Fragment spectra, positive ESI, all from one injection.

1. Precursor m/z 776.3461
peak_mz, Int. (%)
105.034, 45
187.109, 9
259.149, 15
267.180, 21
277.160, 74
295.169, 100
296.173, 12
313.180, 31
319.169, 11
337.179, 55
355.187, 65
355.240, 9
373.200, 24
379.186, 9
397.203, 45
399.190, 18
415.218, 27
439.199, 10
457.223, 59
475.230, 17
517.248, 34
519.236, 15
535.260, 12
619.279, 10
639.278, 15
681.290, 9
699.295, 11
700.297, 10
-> Composition C39H54NO15+; not identified further. Confidence 0.99. RT 6.0 min.
Peaks: 700.297 C36H46NO13+ (loss of C3H8O2); 681.290 C37H45O12+ (loss of C2H9NO3); 639.278 C35H43O11+ (loss of C4H11NO4); 535.260 C21H43O15+; 519.236 C31H35O7+; 517.248 C21H41O14+; 457.223 C26H33O7+; 415.218 C17H35O11+; 399.190 C19H29NO8+•; 397.203 C27H27NO2+•; 373.200 C22H29O5+; 337.179 C22H25O3+; 319.169 C22H23O2+; 313.180 C20H25O3+; 295.169 C20H23O2+; 267.180 C12H27O6+; 259.149 C20H19+; 105.034 C7H5O+

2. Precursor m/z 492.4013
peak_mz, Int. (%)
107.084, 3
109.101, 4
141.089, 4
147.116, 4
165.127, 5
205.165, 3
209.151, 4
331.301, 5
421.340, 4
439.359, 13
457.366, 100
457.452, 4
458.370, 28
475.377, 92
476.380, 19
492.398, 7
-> Likely formula C30H50O4 ([M+NH4]+, ion C30H54NO4+). Confidence 0.97. RT 6.2 min.
Peaks: 475.377 C30H51O4+ (loss of NH3); 457.366 C30H49O3+ (loss of H2O + NH3); 165.127 C11H17O+

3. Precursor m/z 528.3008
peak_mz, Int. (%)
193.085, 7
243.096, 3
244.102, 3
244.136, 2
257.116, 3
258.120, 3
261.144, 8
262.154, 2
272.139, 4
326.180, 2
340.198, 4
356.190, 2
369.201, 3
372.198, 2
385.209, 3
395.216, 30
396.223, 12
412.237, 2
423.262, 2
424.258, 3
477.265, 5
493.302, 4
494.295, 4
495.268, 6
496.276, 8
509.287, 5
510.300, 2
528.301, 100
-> Unknown. RT 6.3 min.

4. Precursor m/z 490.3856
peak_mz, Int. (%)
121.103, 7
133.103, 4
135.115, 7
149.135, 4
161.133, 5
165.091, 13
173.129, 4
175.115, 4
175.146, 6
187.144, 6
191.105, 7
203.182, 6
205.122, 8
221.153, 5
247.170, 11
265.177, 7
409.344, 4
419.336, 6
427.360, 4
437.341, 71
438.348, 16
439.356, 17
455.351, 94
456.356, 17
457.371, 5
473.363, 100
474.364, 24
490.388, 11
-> Likely formula C30H48O4 ([M+NH4]+, ion C30H52NO4+). Confidence 0.95. RT 6.5 min.
Peaks: 490.388 C30H52NO4+ precursor; 473.363 C30H49O4+ (loss of NH3); 455.351 C30H47O3+ (loss of H2O + NH3); 438.348 C30H46O2+•; 437.341 C30H45O2+ (loss of 2 H2O + NH3); 247.170 C16H23O2+; 221.153 C14H21O2+; 205.122 C13H17O2+; 165.091 C10H13O2+

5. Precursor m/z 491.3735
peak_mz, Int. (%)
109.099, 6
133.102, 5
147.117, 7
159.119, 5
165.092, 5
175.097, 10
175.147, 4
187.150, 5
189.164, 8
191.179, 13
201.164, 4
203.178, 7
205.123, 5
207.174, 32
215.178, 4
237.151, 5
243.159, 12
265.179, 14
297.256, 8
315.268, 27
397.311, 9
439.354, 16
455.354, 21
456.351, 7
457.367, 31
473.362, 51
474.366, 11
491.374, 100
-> Best ion formula, uncertain: C30H51O5+. Confidence 0.82. RT 6.9 min.
Peaks: 491.374 C30H51O5+ precursor; 473.362 C30H49O4+ (loss of H2O); 397.311 C27H41O2+ (loss of C3H10O3); 315.268 C22H35O+ (loss of C8H16O4); 265.179 C16H25O3+; 243.159 C13H23O4+; 207.174 C14H23O+; 205.123 C13H17O2+; 201.164 C15H21+; 191.179 C14H23+; 189.164 C14H21+; 175.097 C8H15O4+; 165.092 C10H13O2+

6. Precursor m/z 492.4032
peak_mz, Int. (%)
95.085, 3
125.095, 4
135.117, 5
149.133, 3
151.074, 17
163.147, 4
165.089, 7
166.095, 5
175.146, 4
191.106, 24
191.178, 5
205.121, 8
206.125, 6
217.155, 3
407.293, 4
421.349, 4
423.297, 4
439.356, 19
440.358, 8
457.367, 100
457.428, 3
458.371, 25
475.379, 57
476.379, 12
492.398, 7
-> Likely formula C30H50O4 ([M+NH4]+, ion C30H54NO4+). Confidence 0.95. RT 7.1 min.
Peaks: 475.379 C30H51O4+ (loss of NH3); 457.367 C30H49O3+ (loss of H2O + NH3); 439.356 C30H47O2+ (loss of 2 H2O + NH3); 205.121 C13H17O2+; 191.106 C12H15O2+

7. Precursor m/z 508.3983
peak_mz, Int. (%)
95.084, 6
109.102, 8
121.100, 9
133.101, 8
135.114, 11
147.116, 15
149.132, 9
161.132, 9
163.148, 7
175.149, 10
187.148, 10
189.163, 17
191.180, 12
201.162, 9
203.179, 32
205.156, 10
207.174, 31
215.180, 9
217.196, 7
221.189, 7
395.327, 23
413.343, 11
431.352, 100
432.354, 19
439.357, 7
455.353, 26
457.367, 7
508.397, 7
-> Likely formula C30H50O5 ([M+NH4]+, ion C30H54NO5+). Confidence 0.94. RT 7.2 min.
Peaks: 508.397 C30H54NO5+ precursor; 455.353 C30H47O3+ (loss of 2 H2O + NH3); 431.352 C28H47O3+ (loss of C2H7NO2); 221.189 C15H25O+; 217.196 C16H25+; 215.180 C16H23+; 207.174 C14H23O+; 191.180 C14H23+; 189.163 C14H21+; 187.148 C14H19+; 109.102 C8H13+

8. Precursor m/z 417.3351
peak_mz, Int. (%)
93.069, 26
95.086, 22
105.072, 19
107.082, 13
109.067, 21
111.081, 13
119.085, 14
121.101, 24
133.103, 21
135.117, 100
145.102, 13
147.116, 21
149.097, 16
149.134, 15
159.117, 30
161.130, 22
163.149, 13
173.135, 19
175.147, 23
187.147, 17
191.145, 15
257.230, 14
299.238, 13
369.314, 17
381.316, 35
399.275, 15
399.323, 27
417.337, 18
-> Composition C27H45O3+; not identified further. Confidence 1.00. RT 7.5 min.
Possible structures for C27H44O3 [M+H]+ (probability): 0.24 Calcitriol, C=C1C(=CC=C2CCCC3(C)C2CCC3C(C)CCCC(C)(C)O)CC(O)CC1O; 0.21 epoxy-7alpha-hydroxycholesterol, CC(CCC1OC1(C)C)C1CCC2C3C(O)C=C4CC(O)CCC4(C)C3CCC12C; 0.20 Secalciferol, C=C1CCC(O)CC1=CC=C1CCCC2(C)C1CCC2C(C)CCC(O)C(C)(C)O; 0.13 Tacalcitol, C=C1C(=CC=C2CCCC3(C)C2CCC3C(C)CCC(O)C(C)C)CC(O)CC1O; 0.22 none of these
Peaks: 417.337 C27H45O3+ precursor; 381.316 C27H41O+ (loss of 2 H2O); 369.314 C26H41O+ (loss of CH4O2); 299.238 C21H31O+ (loss of C6H14O2); 187.147 C14H19+; 149.097 C10H13O+; 145.102 C11H13+; 119.085 C9H11+; 111.081 C7H11O+; 95.086 C7H11+; 93.069 C7H9+

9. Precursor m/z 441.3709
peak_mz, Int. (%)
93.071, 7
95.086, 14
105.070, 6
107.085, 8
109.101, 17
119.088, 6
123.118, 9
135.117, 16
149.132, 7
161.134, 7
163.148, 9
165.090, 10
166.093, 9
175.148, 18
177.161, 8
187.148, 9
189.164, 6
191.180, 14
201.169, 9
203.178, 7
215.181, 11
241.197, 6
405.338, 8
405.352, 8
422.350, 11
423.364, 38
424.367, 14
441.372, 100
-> Composition C30H49O2+; not identified further. Confidence 0.99. RT 7.6 min.
Peaks: 441.372 C30H49O2+ precursor; 423.364 C30H47O+ (loss of H2O); 405.352 C30H45+ (loss of 2 H2O); 191.180 C14H23+; 189.164 C14H21+; 187.148 C14H19+; 165.090 C10H13O2+; 109.101 C8H13+; 107.085 C8H11+; 105.070 C8H9+; 95.086 C7H11+

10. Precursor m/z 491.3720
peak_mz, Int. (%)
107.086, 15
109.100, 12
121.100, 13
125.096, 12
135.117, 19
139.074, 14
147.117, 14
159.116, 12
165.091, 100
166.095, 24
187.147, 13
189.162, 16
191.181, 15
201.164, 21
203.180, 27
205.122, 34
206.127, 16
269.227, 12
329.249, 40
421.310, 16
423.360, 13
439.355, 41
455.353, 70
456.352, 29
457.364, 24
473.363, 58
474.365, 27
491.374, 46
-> Composition C30H51O5+; not identified further. Confidence 0.98. RT 7.8 min.
Peaks: 491.374 C30H51O5+ precursor; 473.363 C30H49O4+ (loss of H2O); 455.353 C30H47O3+ (loss of 2 H2O); 421.310 C29H41O2+ (loss of CH10O3); 329.249 C22H33O2+ (loss of C8H18O3); 269.227 C20H29+; 205.122 C13H17O2+; 201.164 C15H21+; 165.091 C10H13O2+; 125.096 C8H13O+; 107.086 C8H11+

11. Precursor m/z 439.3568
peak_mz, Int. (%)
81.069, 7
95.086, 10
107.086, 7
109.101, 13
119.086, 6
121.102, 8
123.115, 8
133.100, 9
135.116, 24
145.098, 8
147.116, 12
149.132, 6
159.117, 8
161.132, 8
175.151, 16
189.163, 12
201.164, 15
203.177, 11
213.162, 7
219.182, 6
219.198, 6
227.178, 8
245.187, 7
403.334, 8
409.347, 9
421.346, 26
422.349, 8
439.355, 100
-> Composition C30H47O2+; not identified further. Confidence 1.00. RT 7.8 min.
Peaks: 439.355 C30H47O2+ precursor; 421.346 C30H45O+ (loss of H2O); 409.347 C29H45O+ (loss of CH2O); 403.334 C30H43+ (loss of 2 H2O); 201.164 C15H21+; 189.163 C14H21+; 119.086 C9H11+; 109.101 C8H13+; 107.086 C8H11+; 95.086 C7H11+; 81.069 C6H9+

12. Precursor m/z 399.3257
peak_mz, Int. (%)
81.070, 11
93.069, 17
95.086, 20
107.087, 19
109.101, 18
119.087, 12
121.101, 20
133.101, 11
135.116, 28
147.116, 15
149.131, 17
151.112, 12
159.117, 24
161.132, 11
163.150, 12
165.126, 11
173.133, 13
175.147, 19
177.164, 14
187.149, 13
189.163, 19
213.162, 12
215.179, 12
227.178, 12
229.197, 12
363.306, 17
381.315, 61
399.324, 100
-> Composition C27H43O2+; not identified further. Confidence 0.99. RT 7.9 min.
Peaks: 399.324 C27H43O2+ precursor; 381.315 C27H41O+ (loss of H2O); 363.306 C27H39+ (loss of 2 H2O); 215.179 C16H23+ (loss of C11H20O2); 189.163 C14H21+; 187.149 C14H19+; 177.164 C13H21+; 173.133 C13H17+; 151.112 C10H15O+; 109.101 C8H13+; 95.086 C7H11+; 93.069 C7H9+; 81.070 C6H9+

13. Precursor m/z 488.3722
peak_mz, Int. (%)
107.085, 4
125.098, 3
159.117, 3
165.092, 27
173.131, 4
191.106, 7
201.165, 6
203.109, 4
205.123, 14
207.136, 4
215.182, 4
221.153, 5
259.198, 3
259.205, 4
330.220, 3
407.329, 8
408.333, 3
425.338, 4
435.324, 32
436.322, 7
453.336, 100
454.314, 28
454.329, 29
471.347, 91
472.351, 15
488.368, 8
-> Best ion formula, uncertain: C30H50NO4+. This ion alone may not settle the call. Confidence 0.73. RT 8.0 min.
Peaks: 488.368 C30H50NO4+ precursor; 471.347 C30H47O4+ (loss of NH3); 454.329 C29H44NO3+ (loss of CH6O); 453.336 C30H45O3+ (loss of H2O + NH3); 436.322 C29H42NO2+ (loss of CH8O2); 435.324 C30H43O2+ (loss of 2 H2O + NH3); 407.329 C29H43O+ (loss of CH7NO3); 221.153 C14H21O2+; 205.123 C13H17O2+; 201.165 C15H21+; 191.106 C12H15O2+; 165.092 C10H13O2+

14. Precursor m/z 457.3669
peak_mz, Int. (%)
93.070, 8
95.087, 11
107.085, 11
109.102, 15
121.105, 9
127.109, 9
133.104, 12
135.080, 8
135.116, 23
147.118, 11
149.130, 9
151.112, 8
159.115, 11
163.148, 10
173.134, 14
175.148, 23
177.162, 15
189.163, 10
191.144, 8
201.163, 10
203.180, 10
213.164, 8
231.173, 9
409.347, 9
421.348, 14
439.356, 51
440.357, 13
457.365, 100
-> Composition C30H49O3+; not identified further. Confidence 1.00. RT 8.1 min.
Peaks: 457.365 C30H49O3+ precursor; 439.356 C30H47O2+ (loss of H2O); 421.348 C30H45O+ (loss of 2 H2O); 409.347 C29H45O+ (loss of CH4O2); 213.164 C16H21+; 201.163 C15H21+; 189.163 C14H21+; 151.112 C10H15O+; 135.080 C9H11O+; 109.102 C8H13+; 107.085 C8H11+; 93.070 C7H9+

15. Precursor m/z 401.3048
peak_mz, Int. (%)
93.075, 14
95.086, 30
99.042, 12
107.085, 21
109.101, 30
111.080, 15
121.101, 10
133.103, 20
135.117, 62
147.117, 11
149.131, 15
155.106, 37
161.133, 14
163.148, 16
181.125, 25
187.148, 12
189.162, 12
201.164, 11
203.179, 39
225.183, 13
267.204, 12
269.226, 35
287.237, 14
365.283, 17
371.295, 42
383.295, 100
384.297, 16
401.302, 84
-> Not annotated. RT 8.2 min.

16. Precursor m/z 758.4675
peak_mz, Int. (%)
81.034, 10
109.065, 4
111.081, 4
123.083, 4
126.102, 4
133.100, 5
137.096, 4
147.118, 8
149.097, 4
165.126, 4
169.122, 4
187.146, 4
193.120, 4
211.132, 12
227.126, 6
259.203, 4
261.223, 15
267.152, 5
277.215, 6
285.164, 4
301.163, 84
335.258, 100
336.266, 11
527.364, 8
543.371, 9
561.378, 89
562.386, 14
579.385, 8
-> No confident match or formula. RT 8.4 min.

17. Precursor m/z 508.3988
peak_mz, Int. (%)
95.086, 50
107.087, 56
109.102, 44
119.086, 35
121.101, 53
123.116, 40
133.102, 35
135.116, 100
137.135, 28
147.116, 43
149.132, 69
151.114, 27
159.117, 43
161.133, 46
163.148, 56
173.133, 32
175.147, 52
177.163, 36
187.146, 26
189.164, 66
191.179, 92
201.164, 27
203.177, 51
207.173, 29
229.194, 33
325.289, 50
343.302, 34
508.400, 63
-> Likely formula C30H50O5 ([M+NH4]+, ion C30H54NO5+). Confidence 0.93. RT 8.4 min.
Peaks: 508.400 C30H54NO5+ precursor; 229.194 C17H25+; 201.164 C15H21+; 191.179 C14H23+; 189.164 C14H21+; 177.163 C13H21+; 173.133 C13H17+; 119.086 C9H11+; 109.102 C8H13+; 95.086 C7H11+

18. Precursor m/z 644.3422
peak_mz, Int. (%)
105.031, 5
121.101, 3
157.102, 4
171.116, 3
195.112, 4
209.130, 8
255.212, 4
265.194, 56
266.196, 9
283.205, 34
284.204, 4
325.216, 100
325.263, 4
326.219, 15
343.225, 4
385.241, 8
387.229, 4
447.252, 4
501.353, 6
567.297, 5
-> Likely formula C35H46O10 ([M+NH4]+, ion C35H50NO10+). Confidence 0.91. RT 8.4 min.
Peaks: 567.297 C33H43O8+ (loss of C2H7NO2); 325.216 C22H29O2+; 283.205 C20H27O+; 265.194 C20H25+

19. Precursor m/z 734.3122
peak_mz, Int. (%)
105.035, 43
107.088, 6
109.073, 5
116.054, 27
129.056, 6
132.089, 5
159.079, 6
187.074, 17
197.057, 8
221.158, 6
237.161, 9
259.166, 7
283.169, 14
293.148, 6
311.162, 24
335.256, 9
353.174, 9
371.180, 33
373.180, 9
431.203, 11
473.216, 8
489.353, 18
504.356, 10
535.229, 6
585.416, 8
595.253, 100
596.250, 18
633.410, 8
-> Not annotated. RT 8.5 min.

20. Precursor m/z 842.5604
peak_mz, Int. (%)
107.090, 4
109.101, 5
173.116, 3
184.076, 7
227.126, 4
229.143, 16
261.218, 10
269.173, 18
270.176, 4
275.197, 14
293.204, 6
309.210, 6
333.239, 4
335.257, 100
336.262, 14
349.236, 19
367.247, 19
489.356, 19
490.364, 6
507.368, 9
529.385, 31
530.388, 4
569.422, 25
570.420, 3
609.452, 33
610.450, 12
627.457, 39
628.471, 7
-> No confident match or formula. RT 8.6 min.

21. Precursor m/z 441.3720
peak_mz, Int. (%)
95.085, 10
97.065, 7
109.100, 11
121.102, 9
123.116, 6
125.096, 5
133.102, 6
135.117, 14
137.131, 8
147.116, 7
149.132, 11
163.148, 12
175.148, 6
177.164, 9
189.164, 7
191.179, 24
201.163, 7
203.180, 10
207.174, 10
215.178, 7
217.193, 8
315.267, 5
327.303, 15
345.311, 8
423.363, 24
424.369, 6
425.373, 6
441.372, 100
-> Composition C30H49O2+; not identified further. Confidence 1.00. RT 8.7 min.
Peaks: 441.372 C30H49O2+ precursor; 423.363 C30H47O+ (loss of H2O); 327.303 C24H39+ (loss of C6H10O2); 315.267 C22H35O+ (loss of C8H14O); 207.174 C14H23O+; 201.163 C15H21+; 191.179 C14H23+; 189.164 C14H21+; 177.164 C13H21+; 125.096 C8H13O+; 109.100 C8H13+; 97.065 C6H9O+; 95.085 C7H11+

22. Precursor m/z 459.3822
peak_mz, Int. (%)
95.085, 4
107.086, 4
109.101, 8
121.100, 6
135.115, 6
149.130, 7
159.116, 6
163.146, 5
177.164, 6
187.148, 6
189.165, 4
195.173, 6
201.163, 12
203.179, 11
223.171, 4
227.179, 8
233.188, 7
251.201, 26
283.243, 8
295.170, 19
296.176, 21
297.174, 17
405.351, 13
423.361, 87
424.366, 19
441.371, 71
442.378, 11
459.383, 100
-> Likely formula C30H50O3 ([M+H]+, ion C30H51O3+). Confidence 0.95. RT 8.7 min.
Peaks: 459.383 C30H51O3+ precursor; 441.371 C30H49O2+ (loss of H2O); 423.361 C30H47O+ (loss of 2 H2O); 405.351 C30H45+ (loss of 3 H2O); 283.243 C21H31+ (loss of C9H20O3); 251.201 C16H27O2+; 227.179 C17H23+; 201.163 C15H21+; 195.173 C13H23O+; 187.148 C14H19+; 177.164 C13H21+; 109.101 C8H13+; 107.086 C8H11+; 95.085 C7H11+

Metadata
Source given for the study: eudicotyledons
Mass spectrometer: Maxis II q-TOF
Study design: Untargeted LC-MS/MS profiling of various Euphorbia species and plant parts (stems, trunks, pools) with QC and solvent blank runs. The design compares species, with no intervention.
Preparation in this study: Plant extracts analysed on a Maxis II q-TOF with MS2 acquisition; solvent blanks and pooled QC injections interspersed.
Study: Various plant parts
Tags: Euphorbia, LC-MS
